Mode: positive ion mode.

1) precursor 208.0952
120.080 999 C8H10N+
103.056 256
119.138 200
93.072 169
157.988 123
117.053 98 C5H9O3+
154.021 98
118.082 97
145.016 88
105.056 87
124.008 85
121.081 84
120.130 81
107.048 73 C7H7O+
Call: Likely formula C11H13NO3 ([M+H]+, ion C11H14NO3+). Eluted at 3.5 min.
Ranked candidates for C11H13NO3 [M+H]+: 0.34 N-acetylphenylalanine, CC(=O)NC(Cc1ccccc1)C(=O)O; 0.66 other

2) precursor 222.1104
120.081 999 C8H10N+
103.053 212 C8H7+
104.985 139
133.974 115
110.072 112
133.106 105
90.046 100 C7H6+•
206.065 91
91.056 90
156.048 87
118.088 82
132.961 78
94.078 72
135.039 72
Call: Likely formula C12H15NO3 ([M+H]+, ion C12H16NO3+). Eluted at 3.9 min.

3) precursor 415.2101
119.086 999 C9H11+
120.089 544
107.086 240 C8H11+
135.080 214 C9H11O+
119.106 190 C6H15O2+
358.189 106
395.364 105
95.083 103
187.143 101
109.102 99
158.964 95
175.149 94
137.131 91
117.066 89
Call: Ion formula C24H31O6+; adduct and structure open. Eluted at 5.6 min.
Ranked candidates: 0.18 Gelomulide O, CC(=O)OC1CC(OC(C)=O)C2(C)C(CCC34OC3C3=C(C)C(=O)OC3CC42)C1(C)C as [M+H-H2O]+; 0.16 Dimethyldibenzylidene sorbitol, Cc1ccc(C2OC3COC(c4ccc(C)c(C)c4)OC3C(C(O)CO)O2)cc1C as [M+H]+; 0.66 other

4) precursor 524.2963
339.287 999 C21H39O3+
184.071 469 C9H12O4+•
340.294 206
104.109 113
353.289 90
341.288 70
522.595 69
135.118 65
106.050 64 C3H8NO3+
121.100 62
185.078 62
352.287 62
406.301 62
442.185 60
Call: Ion formula C24H47NO9P+; adduct and structure open. Eluted at 6.2 min.

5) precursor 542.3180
184.072 999
146.981 581 C2H5NaO4P+
104.107 281 C5H14NO+
337.270 235
483.246 235 C23H41NaO7P+
207.999 167
211.101 148
173.132 144 C13H17+
225.103 139
109.102 123
395.481 121
484.332 121
454.951 117
144.048 114
Call: Ion formula C26H50NNaO7P+; adduct and structure open. Class: Glycerophospholipids. Another ion of the same compound would help confirm this. Eluted at 6.4 min.

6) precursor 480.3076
339.288 999 C21H39O3+
341.302 291 C21H41O3+
340.292 256
135.117 135 C10H15+
308.292 118 C20H38NO+
104.108 118
121.102 102 C9H13+
184.072 91 C5H15NO4P+
109.104 88
247.240 83 C18H31+
125.001 78
97.102 71
265.253 69 C18H33O+
339.336 54
Call: Ion formula C23H47NO7P+; adduct and structure open. Eluted at 6.6 min.

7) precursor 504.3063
461.263 999 C21H43NaO7P+
341.305 310 C21H41O3+
462.265 198
443.250 162 C21H41NaO6P+
195.002 136 C3H9NaO6P+
184.075 91
342.310 84
120.964 79
133.087 72
121.067 70
165.089 65
381.301 59
145.994 53
247.202 49
Call: [M+Na]+ of C23H48NO7P. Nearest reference: LPE 18:0; the fit is partial. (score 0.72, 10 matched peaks). Eluted at 7.1 min.

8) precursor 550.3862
119.085 999 C9H11+
409.367 503 C26H49O3+
155.005 270
378.374 268 C25H48NO+
142.020 243
512.358 220
137.134 170
341.308 165
508.545 165
143.071 163 C10H9N+•
268.267 163
167.114 155
187.144 155
120.051 153
Call: [M+H]+ of LPE 23:1, C28H56NO7P (rule-based lipid annotation). Eluted at 8.1 min.

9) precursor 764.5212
184.072 999 C5H15NO4P+
185.074 399
623.500 394 C41H67O4+
186.079 199
625.500 153
624.506 132
164.007 81
627.535 79 C41H71O4+
414.140 74
104.112 71
762.597 70
184.117 67
354.298 66 C21H40NO3+
439.210 66
Call: Best ion formula, uncertain: C43H75NO8P+. Eluted at 8.8 min.

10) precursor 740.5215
599.503 999 C39H67O4+
603.535 791 C39H71O4+
600.501 620
184.071 569 C5H15NO4P+
313.269 345
314.277 282
361.276 280 C26H35N+•
601.506 253
682.477 244 C38H69NO7P+
168.076 229
126.057 226
683.488 226 C38H70NO7P+•
286.315 222
379.266 215
Call: Ion formula C41H75NO8P+; adduct and structure open. Eluted at 8.9 min.

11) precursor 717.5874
184.073 999 C5H15NO4P+
577.522 170
575.503 139
578.525 64
576.504 55
185.078 43
265.252 43 C18H33O+
109.101 41 C8H13+
579.529 39
186.076 38
173.129 36
135.113 34
104.111 26
619.514 25
Call: [M+H]+ of SM 35:1;O2, C40H81N2O6P (rule-based lipid annotation). Eluted at 9.2 min.

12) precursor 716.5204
184.073 999 C5H15NO4P+
575.502 311 C37H67O4+
577.521 194 C37H69O4+
578.521 149
339.287 69 C21H39O3+
576.504 62
124.997 58
713.480 50
239.240 42
308.292 35
306.293 33
314.273 33
164.008 29
480.303 28
Call: Ion formula C39H75NO8P+; adduct and structure open. Eluted at 9.3 min.

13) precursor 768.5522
627.534 999 C41H71O4+
628.538 397
184.072 306 C5H15NO4P+
341.301 225
629.550 119 C41H73O4+
342.306 110
626.520 109
269.226 108 C20H29+
339.284 106
310.303 100
361.271 99 C23H37O3+
185.075 87
542.478 81 C32H64NO5+
508.539 80
Call: Ion formula C43H79NO8P+; adduct and structure open. Eluted at 9.4 min.

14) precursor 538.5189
264.266 999 C18H34N+
282.279 169 C18H36NO+
536.606 120
265.271 107
536.585 68
283.275 63
536.438 48
165.162 47
254.283 44 C17H36N+
536.337 43
125.133 43 C9H17+
475.412 41
350.339 38
83.117 38
Call: Level 3: Cer 18:1;O2/16:0 | C34H67NO3 | [M+H]+. Eluted at 10.3 min.

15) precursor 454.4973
454.496 999 C30H64NO+ (precursor)
254.283 277 C17H36N+
436.485 243 C30H62N+
226.252 238 C15H32N+
255.286 69
227.252 68
230.246 61 C14H32NO+
437.494 54
258.281 52
385.263 40
282.315 35 C19H40N+
240.268 32 C16H34N+
268.294 29
382.206 27
Call: Likely formula C30H63NO ([M+H]+, ion C30H64NO+). Eluted at 11.5 min.
Ranked candidates for C30H63NO [M+H]+: 0.27 N-tetradecylhexadecan-1-amine oxide, CCCCCCCCCCCCCCCC[NH+]([O-])CCCCCCCCCCCCCC; 0.03 CCCCCCCCCCCCCCCCCC[NH+]([O-])CCCCCCCCCCCC (in silico); 0.70 other

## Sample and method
Sample origin: Homo sapiens
Mass spectrometer: maXis
Dose: pH 6.5
Treatment: culture in medium at set pH
Material: cystic fibrosis sputum
Clinical group: cystic fibrosis
Project: WinCF pH Experiment Dec 2015
MassIVE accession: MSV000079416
